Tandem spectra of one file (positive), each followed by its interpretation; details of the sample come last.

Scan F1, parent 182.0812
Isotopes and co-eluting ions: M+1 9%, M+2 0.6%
strong (>30%): 165.056 [C9H9O3+ loss of NH3]
medium (5-30%): 136.128
Interpretation: Composition C9H12NO3+; not identified further. Confidence 0.95. Observed at 12.5 min. Collision energy 35.

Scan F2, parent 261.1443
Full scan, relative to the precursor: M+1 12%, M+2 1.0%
strong (>30%): 132.103 [C6H14NO2+ loss of C5H7NO3] 86.098 244.186
medium (5-30%): 198.170 243.162
weak (<5%): 245.125
Interpretation: C11H21N2O5+; most likely C11H20N2O5 as [M+H]+. No structure assigned. Likely class: Carboxylic acids and derivatives. Confidence 0.91. Observed at 17.0 min. Collision energy 35.
Chance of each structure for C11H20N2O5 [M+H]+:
- gamma-Glutamylleucine, CC(C)CC(NC(=O)CCC(N)C(=O)O)C(=O)O, p=0.12
- something else, p=0.88

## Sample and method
Listed for the study as a whole: Physcomitrium patens, blank sample
Mass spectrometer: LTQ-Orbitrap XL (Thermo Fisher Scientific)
Run details: organism: Physcomitrium patens; strain: Gransden; tissue: gametophore
Data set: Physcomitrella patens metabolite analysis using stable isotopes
